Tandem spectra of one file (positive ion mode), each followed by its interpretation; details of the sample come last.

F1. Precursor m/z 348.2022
313.165: 999 C16H25O6+; 295.154: 488 C16H23O5+; 189.113: 652 C9H17O4+; 143.071: 597 C7H11O3+; 125.096: 662 C8H13O+; 125.060: 674 C7H9O2+; 97.065: 594 C6H9O+; 83.049: 514 C5H7O+; 59.050: 456 C3H7O+; 55.055: 493 C4H7+
-> Composition C16H30NO7+; not identified further. Elutes at 3.5 min.

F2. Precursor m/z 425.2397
214.127: 100; 213.124: 999 C10H17N2O3+; 116.071: 191 C5H10NO2+; 86.096: 21; 72.081: 259 C4H10N+; 70.065: 529 C4H8N+
-> Composition C20H33N4O6+; not identified further. Likely class: Polypeptides. Elutes at 2.2 min.

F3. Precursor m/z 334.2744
334.274: 999 C21H36NO2+ (precursor); 242.212: 219 C14H28NO2+; 214.181: 63 C12H24NO2+; 179.071: 90; 119.086: 564 C9H11+; 109.101: 60 C8H13+; 95.086: 73 C7H11+; 91.054: 508 C7H7+; 81.070: 58 C6H9+; 58.066: 183 C3H8N+
-> Composition C21H36NO2+; not identified further. Elutes at 3.9 min.

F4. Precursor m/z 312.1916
312.192: 999 C15H26N3O4+ (precursor); 294.182: 164 C15H24N3O3+; 266.187: 310 C14H24N3O2+; 248.176: 136 C14H22N3O+; 221.165: 339 C13H21N2O+; 145.050: 167 C6H9O4+; 127.039: 124 C6H7O3+; 110.071: 243 C5H8N3+; 85.029: 273 C4H5O2+; 70.065: 148 C4H8N+
-> Level 4: C15H25N3O4 | [M+H]+. Elutes at 1.8 min.

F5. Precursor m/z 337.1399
319.130: 220 C16H19N2O5+; 302.102: 444 C16H16NO5+; 301.118: 232 C16H17N2O4+; 229.097: 764 C13H13N2O2+; 202.087: 258 C12H12NO2+; 188.071: 999 C11H10NO2+; 188.056: 313 C7H10NO5+; 156.081: 259 C11H10N+; 146.060: 537 C9H8NO+; 130.066: 221 C9H8N+
-> Ion C16H21N2O6+, likely [M+H]+ of C16H20N2O6; structure open. Elutes at 1.1 min.
Candidates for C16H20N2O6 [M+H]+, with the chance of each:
  NC(Cc1cn(C2OCC(O)C(O)C2O)c2ccccc12)C(=O)O 0.08
  NC(Cc1c(C2OCC(O)C(O)C2O)[nH]c2ccccc12)C(=O)O 0.08
  NC(Cc1cn(C2OC(CO)C(O)C2O)c2ccccc12)C(=O)O (in silico) 0.05
  O=C(O)C1Cc2c([nH]c3ccccc23)C(C(O)C(O)C(O)CO)N1 0.05
  something else 0.74

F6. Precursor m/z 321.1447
305.122: 220; 304.118: 999 C16H18NO5+; 303.134: 526 C16H19N2O4+; 285.123: 221 C16H17N2O3+; 258.132: 140; 258.113: 539 C15H16NO3+; 257.129: 901 C15H17N2O2+; 176.071: 304 C10H10NO2+; 153.041: 176; 132.029: 176 C4H6NO4+
-> Ion C16H21N2O5+, likely [M+H]+ of C16H20N2O5; structure open. Elutes at 3.1 min.

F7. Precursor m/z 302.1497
285.123: 472 C16H17N2O3+; 170.060: 254 C11H8NO+; 160.095: 108; 159.092: 999 C10H11N2+; 144.081: 149 C10H10N+; 132.081: 215 C9H10N+; 130.065: 126; 116.071: 239; 114.055: 223; 70.065: 201
-> Level 3: C16H19N3O3 | [M+H]+ | trp-pro or isomer | NC(Cc1c[nH]c2ccccc12)C(=O)N1CCCC1C(=O)O. Elutes at 2.5 min.

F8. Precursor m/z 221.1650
221.165: 715 C13H21N2O+ (precursor); 203.155: 460 C13H19N2+; 187.133: 126; 186.128: 240 C13H16N+; 163.123: 443 C10H15N2+; 160.100: 143 C10H12N2+•; 147.100: 149; 146.097: 999 C10H12N+; 140.107: 219 C8H14NO+; 82.065: 206 C5H8N+
-> Ion C13H21N2O+, likely [M+H]+ of C13H20N2O; structure open. Elutes at 1.9 min.

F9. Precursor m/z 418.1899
321.206: 171 C19H29O4+; 285.079: 157 C13H17O5S+; 245.048: 615 C10H13O5S+; 227.128: 193 C12H19O4+; 165.091: 999 C10H13O2+; 149.060: 125 C9H9O2+; 125.096: 102 C8H13O+; 123.117: 102 C9H15+; 109.101: 168 C8H13+; 95.086: 269 C7H11+
-> Ion C19H32NO7S+, likely [M+NH4]+ of C19H28O7S; structure open. Likely class: Benzopyrans. Elutes at 3.9 min.
Candidates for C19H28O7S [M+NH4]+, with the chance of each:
  Cc1c(C)c2c(c(C)c1OS(=O)(=O)O)CCC(C)(CCCC(C)C(=O)O)O2 (in silico) 0.21
  something else 0.79

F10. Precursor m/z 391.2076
357.202: 131; 355.186: 419 C17H27N2O6+; 309.181: 545 C16H25N2O4+; 307.165: 531 C16H23N2O4+; 230.139: 452 C11H20NO4+; 164.107: 261 C10H14NO+; 149.024: 999 C8H5O3+; 116.071: 187 C5H10NO2+; 86.097: 190 C5H12N+; 71.086: 138 C5H11+
-> Ion C17H31N2O8+, likely [M+H]+ of C17H30N2O8; structure open. Likely class: Carboxylic acids and derivatives. Elutes at 1.0 min.

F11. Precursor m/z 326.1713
326.171: 619 C15H24N3O5+ (precursor); 281.169: 154; 280.166: 999 C14H22N3O3+; 265.155: 64 C14H21N2O3+; 262.155: 63 C14H20N3O2+; 110.071: 93 C5H8N3+; 95.060: 36; 89.060: 43 C4H9O2+; 71.086: 38; 70.065: 40
-> Ion C15H24N3O5+, likely [M+H]+ of C15H23N3O5; structure open. Elutes at 2.0 min.
Candidates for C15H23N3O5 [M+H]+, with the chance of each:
  O=C(O)CCCCCCCC(=O)NC(Cc1cnc[nH]1)C(=O)O (in silico) 0.20
  something else 0.80

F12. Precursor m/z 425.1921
390.174: 250; 389.171: 999 C20H25N2O6+; 341.150: 973 C19H21N2O4+; 264.123: 633 C14H18NO4+; 263.139: 371 C14H19N2O3+; 213.124: 742 C10H17N2O3+; 198.092: 252 C13H12NO+; 120.081: 445 C8H10N+; 116.071: 981 C5H10NO2+; 70.065: 623 C4H8N+
-> Ion C20H29N2O8+, likely [M+H]+ of C20H28N2O8; structure open. Elutes at 2.3 min.
Candidates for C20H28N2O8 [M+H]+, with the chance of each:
  O=C(CNC(Cc1ccccc1)C(=O)N1CCCC1C(=O)O)C(O)C(O)C(O)CO (in silico) 0.13
  O=C(O)C1CCCN1C(=O)C(Cc1ccccc1)NCC1(O)OC(CO)C(O)C1O (in silico) 0.04
  something else 0.83

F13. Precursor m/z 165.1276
165.128: 858 C11H17O+ (precursor); 147.117: 999 C11H15+; 121.101: 635 C9H13+; 119.086: 390 C9H11+; 107.086: 786 C8H11+; 105.070: 660 C8H9+; 95.086: 329 C7H11+; 93.070: 373 C7H9+; 84.960: 373; 81.070: 467 C6H9+
-> Precursor ion composition C11H17O+; no structure assigned. Elutes at 3.2 min.

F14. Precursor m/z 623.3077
469.217: 112; 468.213: 420 C25H30N3O6+; 305.150: 150 C16H21N2O4+; 302.159: 176; 301.155: 999 C17H21N2O3+; 300.142: 141; 299.139: 657 C17H19N2O3+; 138.092: 234 C8H12NO+; 124.076: 160 C7H10NO+; 89.060: 160
-> Ion C33H43N4O8+, likely [M+H]+ of C33H42N4O8; structure open. Elutes at 3.9 min.

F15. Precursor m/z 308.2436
227.164: 624 C13H23O3+; 209.154: 999 C13H21O2+; 183.113: 554; 151.112: 364 C10H15O+; 130.087: 565; 120.081: 485; 86.097: 435; 84.081: 701; 72.081: 395; 70.065: 445
-> Composition C15H34NO5+; not identified further. Elutes at 1.1 min.

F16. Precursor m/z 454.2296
242.113: 69 C10H16N3O4+; 223.072: 47 C10H11N2O4+; 214.127: 123; 213.124: 999 C10H17N2O3+; 116.071: 244 C5H10NO2+; 114.055: 131 C5H8NO2+; 101.071: 208 C4H9N2O+; 86.060: 40 C4H8NO+; 84.045: 71 C4H6NO+; 70.065: 295 C4H8N+
-> Composition C20H32N5O7+; not identified further. Elutes at 1.5 min.

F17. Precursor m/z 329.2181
329.218: 999 C15H29N4O4+ (precursor); 209.118: 184 C12H17O3+; 175.119: 350 C6H15N4O2+; 158.092: 206 C6H12N3O2+; 155.107: 394 C9H15O2+; 127.076: 212 C7H11O2+; 116.071: 122 C5H10NO2+; 99.044: 130 C5H7O2+; 95.086: 160 C7H11+; 70.065: 158 C4H8N+
-> Ion C15H29N4O4+, likely [M+H]+ of C15H28N4O4; structure open. Likely class: Carboxylic acids and derivatives. Elutes at 2.8 min.

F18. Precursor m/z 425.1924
407.181: 165 C20H27N2O7+; 390.174: 285; 389.171: 999 C20H25N2O6+; 263.139: 313 C14H19N2O3+; 232.118: 122 C10H18NO5+; 214.108: 412 C10H16NO4+; 196.097: 382 C10H14NO3+; 178.087: 157 C10H12NO2+; 81.034: 302 C5H5O+; 70.065: 775 C4H8N+
-> Ion C20H29N2O8+, likely [M+H]+ of C20H28N2O8; structure open. Elutes at 1.2 min.
Candidates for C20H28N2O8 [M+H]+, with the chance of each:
  O=C(O)C(Cc1ccccc1)NC(=O)C1CCCN1CC(=O)C(O)C(O)C(O)CO (in silico) 0.10
  O=C(O)C(Cc1ccccc1)NC(=O)C1CCCN1CC1(O)OC(CO)C(O)C1O (in silico) 0.09
  something else 0.81

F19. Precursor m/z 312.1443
312.144: 137 C15H22NO6+ (precursor); 294.134: 208 C15H20NO5+; 276.123: 99 C15H18NO4+; 248.128: 65 C14H18NO3+; 234.113: 139 C13H16NO3+; 206.118: 72 C12H16NO2+; 166.086: 308 C9H12NO2+; 138.092: 165 C8H12NO+; 125.079: 68; 124.076: 999 C7H10NO+
-> Composition C15H22NO6+; not identified further. Elutes at 2.9 min.

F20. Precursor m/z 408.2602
373.222: 999 C19H33O7+; 245.139: 857 C12H21O5+; 231.122: 313 C11H19O5+; 227.128: 336; 203.128: 300 C10H19O4+; 125.096: 718 C8H13O+; 111.081: 471 C7H11O+; 97.101: 443 C7H13+; 83.086: 830 C6H11+; 55.055: 312 C4H7+
-> Ion C19H38NO8+, likely [M+NH4]+ of C19H34O8; structure open. Elutes at 3.7 min.

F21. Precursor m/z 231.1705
231.170: 71 C11H23N2O3+ (precursor); 214.144: 186 C11H20NO3+; 197.118: 47; 196.134: 92 C11H18NO2+; 179.107: 54; 132.102: 72 C6H14NO2+; 86.097: 577 C5H12N+; 73.084: 44; 72.081: 999 C4H10N+; 55.055: 56 C4H7+
-> Composition C11H23N2O3+; not identified further. Elutes at 2.5 min.

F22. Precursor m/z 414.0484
200.990: 275; 198.993: 878 C6H9Cl2O3+; 180.982: 233 C6H7Cl2O2+; 163.016: 190 C6H8ClO3+; 121.005: 186 C4H6ClO2+; 86.097: 113; 85.029: 999 C4H5O2+; 84.081: 130; 70.065: 122; 57.034: 121 C3H5O+
-> Composition C12H23Cl3NO8+; not identified further. Elutes at 2.4 min.

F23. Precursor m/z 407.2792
371.258: 594 C24H35O3+; 353.248: 803 C24H33O2+; 325.253: 999 C23H33O+; 307.242: 682 C23H31+; 245.154: 421 C16H21O2+; 199.149: 419 C15H19+; 147.117: 441 C11H15+; 145.101: 564 C11H13+; 125.096: 383 C8H13O+; 107.086: 394 C8H11+
-> Ion C24H39O5+, likely [M+H]+ of C24H38O5; structure open. Likely class: Steroids and steroid derivatives. Elutes at 3.8 min.
Candidates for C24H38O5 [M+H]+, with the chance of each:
  3-alpha-7-beta-12-keto, CC(CCC(=O)O)C1CCC2C3C(O)CC4CC(O)CCC4(C)C3CC(=O)C12C 0.13
  CC(CCC(=O)O)C1CCC2C3CCC4CC(O)CCC4(C)C3C(O)C(=O)C12C 0.11
  3alpha,9alpha-Dihydroxy-11-oxo-5beta-cholan-24-oic Acid, CC(CCC(=O)O)C1CCC2C3CCC4CC(O)CCC4(C)C3(O)C(=O)CC12C 0.05
  CC(CCC(=O)O)C1CC(=O)C2C3CCC4CC(O)CCC4(C)C3CC(O)C12C 0.03
  something else 0.68

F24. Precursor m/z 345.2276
311.222: 708; 293.211: 799; 291.195: 806 C18H27O3+; 249.185: 629 C16H25O2+; 155.107: 691 C9H15O2+; 153.091: 674 C9H13O2+; 125.096: 999 C8H13O+; 123.081: 714 C8H11O+; 121.101: 825 C9H13+; 107.086: 760 C8H11+
-> Composition C18H33O6+; not identified further. Elutes at 3.6 min.

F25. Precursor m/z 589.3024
466.232: 282; 465.224: 670; 464.218: 960 C26H30N3O5+; 406.212: 480 C24H28N3O3+; 392.197: 262 C23H26N3O3+; 348.207: 856 C22H26N3O+; 346.191: 999 C22H24N3O+; 343.165: 318 C19H23N2O4+; 333.184: 525 C21H23N3O+•; 299.139: 338 C17H19N2O3+
-> Ion C33H41N4O6+, likely [M+H]+ of C33H40N4O6; structure open. Elutes at 3.7 min.

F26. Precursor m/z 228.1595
183.102: 276 C10H15O3+; 183.066: 229; 167.107: 180 C10H15O2+; 165.091: 293 C10H13O2+; 165.055: 148; 116.071: 999 C5H10NO2+; 109.065: 144 C7H9O+; 86.097: 599 C5H12N+; 85.065: 198 C5H9O+; 70.065: 288 C4H8N+
-> Composition C12H22NO3+; not identified further. Elutes at 1.6 min.

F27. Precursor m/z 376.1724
245.077: 525 C9H13N2O6+; 217.082: 999 C8H13N2O5+; 199.072: 143 C8H11N2O4+; 199.061: 269 C9H11O5+; 181.061: 361 C8H9N2O3+; 132.102: 343 C6H14NO2+; 102.055: 245 C4H8NO2+; 88.039: 197 C3H6NO2+; 86.097: 475 C5H12N+; 84.045: 202 C4H6NO+
-> Ion C15H26N3O8+, likely [M+H]+ of C15H25N3O8; structure open. Elutes at 1.1 min.
Candidates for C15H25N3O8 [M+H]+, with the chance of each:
  Asp-Glu-Leu, CC(C)CC(NC(=O)C(CCC(=O)O)NC(=O)C(N)CC(=O)O)C(=O)O 0.10
  Asp-Glu-Ile, CCC(C)C(NC(=O)C(CCC(=O)O)NC(=O)C(N)CC(=O)O)C(=O)O 0.07
  Glu-Asp-Ile, CCC(C)C(NC(=O)C(CC(=O)O)NC(=O)C(N)CCC(=O)O)C(=O)O 0.04
  something else 0.79

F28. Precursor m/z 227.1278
227.128: 910 C12H19O4+ (precursor); 209.118: 164 C12H17O3+; 181.123: 191 C11H17O2+; 163.112: 999 C11H15O+; 145.101: 315 C11H13+; 135.117: 675 C10H15+; 121.101: 175 C9H13+; 107.086: 218 C8H11+; 95.086: 283 C7H11+; 93.070: 229 C7H9+
-> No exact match. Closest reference: Dihydroactinidiolide, CC1(C)CCCC2(C)OC(=O)C=C12 ([M+H]+ 181.1223), shifted by +46.0055 (+CH2O2). So [M+H]+ of C12H18O4. The formula is firmer than the structure. Elutes at 3.6 min.

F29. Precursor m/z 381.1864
297.144: 452 C14H21N2O5+; 261.145: 732 C11H21N2O5+; 243.134: 753 C11H19N2O4+; 219.134: 999 C9H19N2O4+; 197.129: 604 C10H17N2O2+; 173.129: 678 C8H17N2O2+; 132.102: 702 C6H14NO2+; 102.055: 594 C4H8NO2+; 86.097: 791 C5H12N+; 85.029: 317 C4H5O2+
-> Ion C15H29N2O9+, likely [M+H]+ of C15H28N2O9; structure open. Elutes at 1.0 min.

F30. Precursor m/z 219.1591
183.138: 999 C11H19O2+; 183.102: 413; 165.128: 300 C11H17O+; 99.081: 793 C6H11O+; 97.065: 918 C6H9O+; 95.086: 565 C7H11+; 93.070: 619 C7H9+; 81.070: 319 C6H9+; 73.065: 782 C4H9O+; 71.049: 639 C4H7O+
-> Ion C11H23O4+, likely [M+H]+ of C11H22O4; structure open. Elutes at 2.3 min.

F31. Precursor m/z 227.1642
209.154: 469 C13H21O2+; 175.148: 615; 133.102: 462 C10H13+; 123.081: 568 C8H11O+; 109.101: 973 C8H13+; 99.044: 490 C5H7O2+; 97.101: 394 C7H13+; 95.086: 999 C7H11+; 83.086: 401 C6H11+; 81.070: 516 C6H9+
-> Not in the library, but it fragments like Walleminone (C=C1CC(O)C(O)C(C)C(=O)CC2C1CC2(C)C) offset by -26.0157 = -C2H2. Ion C13H23O3+, neutral C13H22O3. The scaffold is a hypothesis. Elutes at 4.0 min.

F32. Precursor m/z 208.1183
173.081: 277 C8H13O4+; 155.107: 750; 149.096: 401; 145.086: 644 C7H13O3+; 127.076: 999 C7H11O2+; 103.076: 237 C5H11O2+; 96.044: 380; 87.044: 261 C4H7O2+; 81.070: 529 C6H9+; 59.050: 367 C3H7O+
-> Composition C8H18NO5+; not identified further. Elutes at 1.4 min.

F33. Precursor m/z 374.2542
293.175: 607 C17H25O4+; 153.091: 654 C9H13O2+; 143.107: 793 C8H15O2+; 127.076: 650 C7H11O2+; 125.096: 808 C8H13O+; 123.081: 619 C8H11O+; 111.081: 605 C7H11O+; 109.065: 680 C7H9O+; 107.086: 792 C8H11+; 99.044: 999 C5H7O2+
-> Composition C19H36NO6+; not identified further. Elutes at 3.1 min.

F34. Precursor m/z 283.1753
283.176: 33 C12H27O7+ (precursor); 239.149: 43 C10H23O6+; 177.112: 47 C8H17O4+; 133.086: 363 C6H13O3+; 99.044: 53 C5H7O2+; 90.063: 38; 89.060: 999 C4H9O2+; 87.044: 53 C4H7O2+; 70.065: 37; 57.070: 35
-> Composition C12H27O7+; not identified further. Elutes at 1.9 min.

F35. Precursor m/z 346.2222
293.175: 527 C17H25O4+; 283.154: 428 C15H23O5+; 211.133: 468 C12H19O3+; 183.102: 388 C10H15O3+; 153.091: 651 C9H13O2+; 127.076: 383 C7H11O2+; 123.081: 479 C8H11O+; 107.086: 386 C8H11+; 99.044: 999 C5H7O2+; 95.086: 361 C7H11+
-> Ion C17H32NO6+, likely [M+NH4]+ of C17H28O6; structure open. Elutes at 3.0 min.

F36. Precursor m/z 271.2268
217.195: 306 C16H25+; 175.148: 232; 109.101: 256 C8H13+; 97.101: 427 C7H13+; 95.086: 383 C7H11+; 93.070: 389 C7H9+; 83.086: 323 C6H11+; 81.070: 358 C6H9+; 69.070: 416 C5H9+; 59.050: 999 C3H7O+
-> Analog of FA 18:2;O; mass difference -26.0157, -C2H2. That gives C16H30O3 ([M+H]+). Treat the relationship as a lead only. Elutes at 4.0 min.

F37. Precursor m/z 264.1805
229.144: 730 C12H21O4+; 211.133: 252 C12H19O3+; 193.123: 104 C12H17O2+; 183.138: 504 C11H19O2+; 166.131: 135; 165.128: 999 C11H17O+; 147.117: 590 C11H15+; 123.117: 203 C9H15+; 107.086: 121 C8H11+; 105.070: 159
-> Level 3: related to the [M+NH4]+ ion of 4-Oxododecanedioic acid, O=C(O)CCCCCCCC(=O)CCC(=O)O, with +H2 (+2.0157 Da). Likely C12H22O5, observed as [M+NH4]+. The link is tentative. Elutes at 3.2 min.

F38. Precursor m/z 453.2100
453.210: 999 C21H34NaO9+ (precursor); 330.158: 39; 209.079: 160 C9H14NaO4+; 141.066: 54; 123.081: 43 C8H11O+; 121.102: 39 C9H13+; 107.086: 64 C8H11+; 99.044: 45 C5H7O2+; 95.086: 55 C7H11+; 81.070: 49 C6H9+
-> Ion C21H34NaO9+, likely [M+Na]+ of C21H34O9; structure open. Elutes at 3.9 min.

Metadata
Sample origin: Homo sapiens
Mass spectrometer: Q Exactive
Study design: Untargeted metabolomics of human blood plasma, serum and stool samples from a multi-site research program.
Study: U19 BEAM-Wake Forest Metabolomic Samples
